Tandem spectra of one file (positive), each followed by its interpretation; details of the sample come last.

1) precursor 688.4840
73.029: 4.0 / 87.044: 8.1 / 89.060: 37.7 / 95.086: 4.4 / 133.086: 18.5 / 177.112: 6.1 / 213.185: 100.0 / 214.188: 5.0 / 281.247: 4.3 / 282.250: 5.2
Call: Likely formula C33H66O13 ([M+NH4]+, ion C33H70NO13+). (p = 0.90). tR 6.2 min.
Peak formulas, by exact mass: 281.247 C18H33O2+ | 213.185 C13H25O2+ | 177.112 C8H17O4+ | 95.086 C7H11+ | 89.060 C4H9O2+ | 87.044 C4H7O2+ | 73.029 C3H5O2+
Candidates for C33H66O13 [M+NH4]+, with the chance of each: CCCCCCCCCCC(=O)OCCOCCOCCOCCOCCOCCOCCOCCOCCOCCOCCO (in silico) 19% | not listed 81%

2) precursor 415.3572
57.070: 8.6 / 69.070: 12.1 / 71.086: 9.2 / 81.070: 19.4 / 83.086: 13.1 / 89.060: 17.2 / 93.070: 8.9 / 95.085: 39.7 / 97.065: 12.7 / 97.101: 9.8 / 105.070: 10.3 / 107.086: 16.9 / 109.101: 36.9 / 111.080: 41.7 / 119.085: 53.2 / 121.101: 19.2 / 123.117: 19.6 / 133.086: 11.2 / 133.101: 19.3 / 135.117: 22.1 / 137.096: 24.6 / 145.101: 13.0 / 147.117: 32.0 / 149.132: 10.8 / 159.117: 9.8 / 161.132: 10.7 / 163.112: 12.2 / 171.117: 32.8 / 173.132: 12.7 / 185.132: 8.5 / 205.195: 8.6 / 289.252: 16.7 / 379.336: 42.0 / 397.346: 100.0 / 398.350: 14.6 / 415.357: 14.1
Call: Ion formula C28H47O2+; adduct and structure open. (p = 1.00). tR 8.6 min.
Peak formulas, by exact mass: 415.357 C28H47O2+ precursor | 397.346 C28H45O+ (loss of H2O) | 379.336 C28H43+ (loss of 2 H2O) | 289.252 C20H33O+ | 205.195 C15H25+ | 185.132 C14H17+ | 173.132 C13H17+ | 171.117 C13H15+ | 163.112 C11H15O+ | 161.132 C12H17+ | 159.117 C12H15+ | 149.132 C11H17+ | 147.117 C11H15+ | 145.101 C11H13+ | 137.096 C9H13O+ | 135.117 C10H15+ | 123.117 C9H15+ | 121.101 C9H13+ | 119.085 C9H11+ | 111.080 C7H11O+ | 109.101 C8H13+ | 107.086 C8H11+ | 105.070 C8H9+ | 97.101 C7H13+ | 97.065 C6H9O+ | 95.085 C7H11+ | 93.070 C7H9+ | 83.086 C6H11+ | 81.070 C6H9+ | 71.086 C5H11+ | 69.070 C5H9+ | 57.070 C4H9+

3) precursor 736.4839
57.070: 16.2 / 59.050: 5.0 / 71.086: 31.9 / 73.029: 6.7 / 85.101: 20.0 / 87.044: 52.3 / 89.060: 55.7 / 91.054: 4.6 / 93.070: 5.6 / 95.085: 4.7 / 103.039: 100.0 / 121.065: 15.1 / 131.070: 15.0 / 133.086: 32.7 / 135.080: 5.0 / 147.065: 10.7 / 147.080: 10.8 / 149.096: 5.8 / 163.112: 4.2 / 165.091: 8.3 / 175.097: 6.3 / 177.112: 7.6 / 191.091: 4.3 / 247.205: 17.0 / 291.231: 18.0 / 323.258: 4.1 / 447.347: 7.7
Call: Likely formula C37H66O13 ([M+NH4]+, ion C37H70NO13+). (p = 0.98). tR 6.7 min.
Peak formulas, by exact mass: 323.258 C20H35O3+ | 291.231 C19H31O2+ | 247.205 C17H27O+ | 191.091 C8H15O5+ | 177.112 C8H17O4+ | 175.097 C8H15O4+ | 165.091 C10H13O2+ | 163.112 C11H15O+ | 149.096 C10H13O+ | 147.080 C10H11O+ | 147.065 C6H11O4+ | 135.080 C9H11O+ | 131.070 C6H11O3+ | 121.065 C8H9O+ | 103.039 C4H7O3+ | 95.085 C7H11+ | 93.070 C7H9+ | 91.054 C7H7+ | 89.060 C4H9O2+ | 87.044 C4H7O2+ | 85.101 C6H13+ | 73.029 C3H5O2+ | 71.086 C5H11+ | 59.050 C3H7O+ | 57.070 C4H9+
Candidates for C37H66O13 [M+NH4]+, with the chance of each: CCCCCCCCCc1ccc(OCCOCCOCCOCCOCCOCCOCCOCCOCCOCCOCC(=O)O)cc1 45% | CCC(C)CCC(CC)c1ccc(OCCOCCOCCOCCOCCOCCOCCOCCOCCOCCOCC(=O)O)cc1 7% | not listed 48%

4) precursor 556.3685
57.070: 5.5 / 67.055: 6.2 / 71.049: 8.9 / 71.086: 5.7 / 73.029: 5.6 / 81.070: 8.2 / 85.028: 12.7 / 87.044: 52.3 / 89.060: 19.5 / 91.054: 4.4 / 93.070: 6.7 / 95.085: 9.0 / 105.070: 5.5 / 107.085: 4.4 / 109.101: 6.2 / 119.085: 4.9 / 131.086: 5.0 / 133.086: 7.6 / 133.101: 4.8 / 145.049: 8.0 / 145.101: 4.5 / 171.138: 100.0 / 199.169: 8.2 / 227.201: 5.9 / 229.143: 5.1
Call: Likely formula C26H50O11 ([M+NH4]+, ion C26H54NO11+). (p = 0.91). tR 5.8 min.
Peak formulas, by exact mass: 229.143 C12H21O4+ | 227.201 C14H27O2+ | 199.169 C12H23O2+ | 171.138 C10H19O2+ | 145.101 C11H13+ | 145.049 C6H9O4+ | 131.086 C10H11+ | 119.085 C9H11+ | 109.101 C8H13+ | 107.085 C8H11+ | 105.070 C8H9+ | 95.085 C7H11+ | 93.070 C7H9+ | 91.054 C7H7+ | 89.060 C4H9O2+ | 87.044 C4H7O2+ | 85.028 C4H5O2+ | 81.070 C6H9+ | 73.029 C3H5O2+ | 71.086 C5H11+ | 71.049 C4H7O+ | 67.055 C5H7+ | 57.070 C4H9+
Candidates for C26H50O11 [M+NH4]+, with the chance of each: CCCCCCCC(=O)OCCOCCOCCOCCOCCOCCOCCOCCOC(C)=O 10% | CCCCC(CC)C(=O)OCCOCCOCCOCCOCCOCCOCCOCCOC(C)=O 9% | CCCCCCCC(=O)OCCOCCOCCOCCOCCOCCOCCOCCC(=O)OC 4% | CCCCCCCCCC(=O)OCCOCCOCCOCCOCCOCCOCCOCC(=O)O 3% | not listed 74%

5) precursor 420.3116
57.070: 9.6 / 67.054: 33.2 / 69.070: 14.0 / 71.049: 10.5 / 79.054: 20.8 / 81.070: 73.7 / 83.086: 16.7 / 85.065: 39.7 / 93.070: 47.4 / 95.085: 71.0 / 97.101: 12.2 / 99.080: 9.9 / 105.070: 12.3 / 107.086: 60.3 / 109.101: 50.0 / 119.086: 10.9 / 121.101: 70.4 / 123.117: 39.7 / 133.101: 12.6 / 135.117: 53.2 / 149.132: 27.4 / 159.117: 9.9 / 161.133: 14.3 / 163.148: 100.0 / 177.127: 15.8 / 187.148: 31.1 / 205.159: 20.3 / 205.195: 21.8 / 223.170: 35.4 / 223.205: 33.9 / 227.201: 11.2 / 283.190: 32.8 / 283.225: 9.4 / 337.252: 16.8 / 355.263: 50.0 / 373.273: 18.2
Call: Formula only (level 4): C25H41NO4, [M+H]+. tR 5.7 min.
Peak formulas, by exact mass: 373.273 C24H37O3+ (loss of CH5NO) | 355.263 C24H35O2+ (loss of CH7NO2) | 337.252 C24H33O+ (loss of CH9NO3) | 283.225 C17H31O3+ | 283.190 C16H27O4+ | 227.201 C14H27O2+ | 223.205 C15H27O+ | 223.170 C14H23O2+ | 205.195 C15H25+ | 205.159 C14H21O+ | 187.148 C14H19+ | 177.127 C12H17O+ | 163.148 C12H19+ | 161.133 C12H17+ | 159.117 C12H15+ | 149.132 C11H17+ | 135.117 C10H15+ | 123.117 C9H15+ | 121.101 C9H13+ | 119.086 C9H11+ | 109.101 C8H13+ | 107.086 C8H11+ | 105.070 C8H9+ | 99.080 C6H11O+ | 97.101 C7H13+ | 95.085 C7H11+ | 93.070 C7H9+ | 85.065 C5H9O+ | 83.086 C6H11+ | 81.070 C6H9+ | 79.054 C6H7+ | 71.049 C4H7O+ | 69.070 C5H9+ | 67.054 C5H7+ | 57.070 C4H9+

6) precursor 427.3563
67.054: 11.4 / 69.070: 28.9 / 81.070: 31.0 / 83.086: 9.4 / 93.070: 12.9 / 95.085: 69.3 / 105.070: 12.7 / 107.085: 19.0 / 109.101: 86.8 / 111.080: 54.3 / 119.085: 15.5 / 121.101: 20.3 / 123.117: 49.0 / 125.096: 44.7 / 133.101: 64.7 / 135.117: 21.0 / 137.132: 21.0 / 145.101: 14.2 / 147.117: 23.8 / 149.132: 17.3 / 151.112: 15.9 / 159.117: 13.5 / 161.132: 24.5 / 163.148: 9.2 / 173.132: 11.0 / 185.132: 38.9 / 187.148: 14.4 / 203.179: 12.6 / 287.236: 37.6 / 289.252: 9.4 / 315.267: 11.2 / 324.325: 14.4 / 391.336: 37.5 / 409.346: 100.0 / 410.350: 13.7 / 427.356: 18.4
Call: Ion formula C29H47O2+; adduct and structure open. (p = 0.99). tR 7.1 min.
Peak formulas, by exact mass: 427.356 C29H47O2+ precursor | 409.346 C29H45O+ (loss of H2O) | 391.336 C29H43+ (loss of 2 H2O) | 315.267 C22H35O+ | 289.252 C20H33O+ | 287.236 C20H31O+ | 203.179 C15H23+ | 187.148 C14H19+ | 185.132 C14H17+ | 173.132 C13H17+ | 163.148 C12H19+ | 161.132 C12H17+ | 159.117 C12H15+ | 151.112 C10H15O+ | 149.132 C11H17+ | 147.117 C11H15+ | 145.101 C11H13+ | 137.132 C10H17+ | 135.117 C10H15+ | 125.096 C8H13O+ | 123.117 C9H15+ | 121.101 C9H13+ | 119.085 C9H11+ | 111.080 C7H11O+ | 109.101 C8H13+ | 107.085 C8H11+ | 105.070 C8H9+ | 95.085 C7H11+ | 93.070 C7H9+ | 83.086 C6H11+ | 81.070 C6H9+ | 69.070 C5H9+ | 67.054 C5H7+

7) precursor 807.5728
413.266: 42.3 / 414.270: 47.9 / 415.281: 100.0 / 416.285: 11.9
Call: Ion formula C48H80NaO8+; adduct and structure open. (p = 1.00). tR 5.7 min.
Peak formulas, by exact mass: 415.281 C24H40NaO4+ | 413.266 C24H38NaO4+

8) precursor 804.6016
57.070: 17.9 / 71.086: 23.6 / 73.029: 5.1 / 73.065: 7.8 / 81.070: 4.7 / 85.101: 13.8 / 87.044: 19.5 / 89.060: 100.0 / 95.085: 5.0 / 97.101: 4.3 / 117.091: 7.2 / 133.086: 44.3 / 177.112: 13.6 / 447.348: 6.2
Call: Likely formula C40H82O14 ([M+NH4]+, ion C40H86NO14+). Likely class: Organooxygen compounds. (p = 0.93). tR 7.5 min.
Peak formulas, by exact mass: 177.112 C8H17O4+ | 117.091 C6H13O2+ | 97.101 C7H13+ | 95.085 C7H11+ | 89.060 C4H9O2+ | 87.044 C4H7O2+ | 85.101 C6H13+ | 81.070 C6H9+ | 73.065 C4H9O+ | 73.029 C3H5O2+ | 71.086 C5H11+ | 57.070 C4H9+
Candidates for C40H82O14 [M+NH4]+, with the chance of each: CCCCCCCCCCCCCCOCCOCCOCCOCCOCCOCCOCCOCCOCCOCCOCCOCCOCCO 51% | not listed 49%

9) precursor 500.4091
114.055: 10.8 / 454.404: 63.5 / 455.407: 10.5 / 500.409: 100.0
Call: Likely formula C32H53NO3 ([M+H]+, ion C32H54NO3+). Likely class: Steroids and steroid derivatives. (p = 0.71). tR 8.4 min.
Peak formulas, by exact mass: 500.409 C32H54NO3+ precursor | 454.404 C31H52NO+ (loss of CH2O2) | 114.055 C5H8NO2+
Candidates for C32H53NO3 [M+H]+, with the chance of each: CC(C)CCCC(C)C1CCC2C3CC=C4CC(N5CC(O)CC5C(=O)O)CCC4(C)C3CCC12C 7% | CC(C)CCCC(C)C1CCC2C3CC=C4CC(O)(C(O)C5NCCC5=O)CCC4(C)C3CCC12C 6% | CC(C)CCCC(C)C1CCC2C3C(=O)CC4CC(N5CCCC5C(=O)O)CCC4(C)C3CCC12C (in silico) 3% | not listed 84%

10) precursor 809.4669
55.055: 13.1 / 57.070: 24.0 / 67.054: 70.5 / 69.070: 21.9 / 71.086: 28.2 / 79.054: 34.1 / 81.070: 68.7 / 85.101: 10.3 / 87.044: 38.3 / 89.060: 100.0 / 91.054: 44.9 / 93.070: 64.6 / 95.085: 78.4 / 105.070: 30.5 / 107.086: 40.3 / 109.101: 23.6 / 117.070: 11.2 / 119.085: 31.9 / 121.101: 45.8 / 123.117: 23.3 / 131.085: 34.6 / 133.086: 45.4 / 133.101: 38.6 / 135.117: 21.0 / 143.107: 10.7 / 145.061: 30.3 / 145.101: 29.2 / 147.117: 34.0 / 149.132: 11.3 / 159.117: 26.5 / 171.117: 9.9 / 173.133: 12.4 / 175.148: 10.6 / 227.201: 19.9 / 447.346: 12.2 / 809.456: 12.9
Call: Formula C43H68O14 ([M+H]+), rings plus double bonds: 10. No structure assigned. tR 8.0 min.
Peak formulas, by exact mass: 447.346 C28H47O4+ | 227.201 C14H27O2+ | 175.148 C13H19+ | 173.133 C13H17+ | 171.117 C13H15+ | 159.117 C12H15+ | 149.132 C11H17+ | 147.117 C11H15+ | 145.101 C11H13+ | 143.107 C8H15O2+ | 135.117 C10H15+ | 131.085 C10H11+ | 123.117 C9H15+ | 121.101 C9H13+ | 119.085 C9H11+ | 117.070 C9H9+ | 109.101 C8H13+ | 107.086 C8H11+ | 105.070 C8H9+ | 95.085 C7H11+ | 93.070 C7H9+ | 91.054 C7H7+ | 89.060 C4H9O2+ | 87.044 C4H7O2+ | 85.101 C6H13+ | 81.070 C6H9+ | 79.054 C6H7+ | 71.086 C5H11+ | 69.070 C5H9+ | 67.054 C5H7+ | 57.070 C4H9+ | 55.055 C4H7+

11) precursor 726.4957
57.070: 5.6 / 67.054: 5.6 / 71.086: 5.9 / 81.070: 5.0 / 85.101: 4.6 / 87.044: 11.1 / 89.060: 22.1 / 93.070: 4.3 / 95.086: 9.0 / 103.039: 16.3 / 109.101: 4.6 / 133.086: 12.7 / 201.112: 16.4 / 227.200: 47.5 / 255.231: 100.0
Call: Likely formula C36H68O13 ([M+NH4]+, ion C36H72NO13+). (p = 0.96). tR 7.2 min.
Peak formulas, by exact mass: 255.231 C16H31O2+ | 227.200 C14H27O2+ | 201.112 C10H17O4+ | 109.101 C8H13+ | 103.039 C4H7O3+ | 95.086 C7H11+ | 93.070 C7H9+ | 89.060 C4H9O2+ | 87.044 C4H7O2+ | 85.101 C6H13+ | 81.070 C6H9+ | 71.086 C5H11+ | 67.054 C5H7+ | 57.070 C4H9+

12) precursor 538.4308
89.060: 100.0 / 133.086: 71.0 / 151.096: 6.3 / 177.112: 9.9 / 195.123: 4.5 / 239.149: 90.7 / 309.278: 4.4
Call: Likely formula C28H56O8 ([M+NH4]+, ion C28H60NO8+). (p = 0.98). tR 6.8 min.
Peak formulas, by exact mass: 239.149 C10H23O6+ | 195.123 C8H19O5+ | 151.096 C6H15O4+

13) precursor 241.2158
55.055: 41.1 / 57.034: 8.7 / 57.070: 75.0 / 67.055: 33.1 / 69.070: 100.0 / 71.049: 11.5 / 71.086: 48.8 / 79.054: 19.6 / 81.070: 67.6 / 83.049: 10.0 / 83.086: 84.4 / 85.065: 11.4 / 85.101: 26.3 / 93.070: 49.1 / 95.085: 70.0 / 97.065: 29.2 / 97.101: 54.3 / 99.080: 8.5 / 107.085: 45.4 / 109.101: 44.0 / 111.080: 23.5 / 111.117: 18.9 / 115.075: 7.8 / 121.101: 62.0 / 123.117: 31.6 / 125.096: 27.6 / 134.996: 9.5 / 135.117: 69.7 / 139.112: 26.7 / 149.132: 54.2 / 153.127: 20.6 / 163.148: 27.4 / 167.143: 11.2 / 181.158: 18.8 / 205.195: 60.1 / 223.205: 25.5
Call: Level 3: related to the [M+H-H2O]+ ion of 16-hydroxypalmitic acid, O=C(O)CCCCCCCCCCCCCCCO, with -CH2 (-14.0157 Da). Ion formula C15H29O2+. tR 5.7 min.
Peak formulas, by exact mass: 223.205 C15H27O+ (loss of H2O) | 205.195 C15H25+ (loss of 2 H2O) | 181.158 C12H21O+ (loss of C3H8O) | 167.143 C11H19O+ (loss of C4H10O) | 163.148 C12H19+ (loss of C3H10O2) | 153.127 C10H17O+ (loss of C5H12O) | 139.112 C9H15O+ | 125.096 C8H13O+ | 123.117 C9H15+ | 121.101 C9H13+ | 115.075 C6H11O2+ | 111.117 C8H15+ | 111.080 C7H11O+ | 109.101 C8H13+ | 107.085 C8H11+ | 99.080 C6H11O+ | 97.101 C7H13+ | 97.065 C6H9O+ | 95.085 C7H11+ | 93.070 C7H9+ | 85.101 C6H13+ | 85.065 C5H9O+ | 83.086 C6H11+ | 83.049 C5H7O+ | 81.070 C6H9+ | 79.054 C6H7+ | 71.086 C5H11+ | 71.049 C4H7O+ | 69.070 C5H9+ | 67.055 C5H7+ | 57.070 C4H9+ | 57.034 C3H5O+ | 55.055 C4H7+

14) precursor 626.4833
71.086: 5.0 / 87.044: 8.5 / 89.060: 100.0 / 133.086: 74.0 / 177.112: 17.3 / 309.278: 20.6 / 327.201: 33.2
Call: Ion formula probably C32H68NO10+. (p = 0.60). tR 6.8 min.
Peak formulas, by exact mass: 327.201 C14H31O8+ | 309.278 C20H37O2+ | 177.112 C8H17O4+ | 89.060 C4H9O2+ | 87.044 C4H7O2+ | 71.086 C5H11+

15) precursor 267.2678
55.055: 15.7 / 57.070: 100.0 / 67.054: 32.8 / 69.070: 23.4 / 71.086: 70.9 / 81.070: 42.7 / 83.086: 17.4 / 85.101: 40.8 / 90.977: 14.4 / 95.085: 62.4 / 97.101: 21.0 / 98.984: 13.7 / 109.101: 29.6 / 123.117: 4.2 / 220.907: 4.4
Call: Ion formula C18H35O+; adduct and structure open. (p = 1.00). tR 8.7 min.
Peak formulas, by exact mass: 123.117 C9H15+ | 109.101 C8H13+ | 97.101 C7H13+ | 95.085 C7H11+ | 85.101 C6H13+ | 83.086 C6H11+ | 81.070 C6H9+ | 71.086 C5H11+ | 69.070 C5H9+ | 67.054 C5H7+ | 57.070 C4H9+ | 55.055 C4H7+

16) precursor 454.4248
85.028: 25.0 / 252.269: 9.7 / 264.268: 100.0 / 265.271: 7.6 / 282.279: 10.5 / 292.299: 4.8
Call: Fragments are those of a ceramide. Mass fits Cer 28:1;O2, C28H55NO3, as [M+H]+. tR 8.8 min.
Peak formulas, by exact mass: 292.299 C20H38N+ | 282.279 C18H36NO+ | 264.268 C18H34N+ | 252.269 C17H34N+ | 85.028 C4H5O2+

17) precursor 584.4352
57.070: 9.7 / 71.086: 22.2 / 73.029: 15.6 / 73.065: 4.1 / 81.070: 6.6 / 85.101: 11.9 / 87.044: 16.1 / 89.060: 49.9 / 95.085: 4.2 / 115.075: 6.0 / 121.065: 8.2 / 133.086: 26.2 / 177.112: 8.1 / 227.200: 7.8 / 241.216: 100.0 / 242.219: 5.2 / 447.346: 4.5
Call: Likely formula C29H58O10 ([M+NH4]+, ion C29H62NO10+). (p = 0.96). tR 6.9 min.
Peak formulas, by exact mass: 241.216 C15H29O2+ | 227.200 C14H27O2+ | 177.112 C8H17O4+ | 121.065 C8H9O+ | 115.075 C6H11O2+ | 95.085 C7H11+ | 89.060 C4H9O2+ | 87.044 C4H7O2+ | 85.101 C6H13+ | 81.070 C6H9+ | 73.065 C4H9O+ | 73.029 C3H5O2+ | 71.086 C5H11+ | 57.070 C4H9+
Candidates for C29H58O10 [M+NH4]+, with the chance of each: CC(C)CCCCCCCCCC(=O)OCCOCCOCCOCCOCCOCCOCCOCCO 25% | CCCCCCCCCCCCC(=O)OCCOCCOCCOCCOCCOCCOCCOCCO (in silico) 12% | not listed 63%

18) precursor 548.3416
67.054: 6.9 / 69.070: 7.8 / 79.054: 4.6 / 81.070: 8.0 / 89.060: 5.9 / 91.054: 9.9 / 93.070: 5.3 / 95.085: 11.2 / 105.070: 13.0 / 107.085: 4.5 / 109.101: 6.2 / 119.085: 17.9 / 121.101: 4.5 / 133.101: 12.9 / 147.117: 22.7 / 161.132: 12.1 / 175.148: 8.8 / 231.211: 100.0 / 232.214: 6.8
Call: Ion formula probably C27H50NO10+. (p = 0.56). tR 7.0 min.
Peak formulas, by exact mass: 231.211 C17H27+ | 175.148 C13H19+ | 161.132 C12H17+ | 147.117 C11H15+ | 121.101 C9H13+ | 119.085 C9H11+ | 109.101 C8H13+ | 107.085 C8H11+ | 105.070 C8H9+ | 95.085 C7H11+ | 93.070 C7H9+ | 91.054 C7H7+ | 89.060 C4H9O2+ | 81.070 C6H9+ | 79.054 C6H7+ | 69.070 C5H9+ | 67.054 C5H7+

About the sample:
Organism: Homo sapiens
Acquired on: Q Exactive
Study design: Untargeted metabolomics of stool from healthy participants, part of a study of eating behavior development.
Sample: method: C18 RP-UHPLC, Q Exactive, positive mode; extract: ethanol-water (9:1); clinical group: healthy; material: stool
Project: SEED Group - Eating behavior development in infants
Keywords: Metabolomics
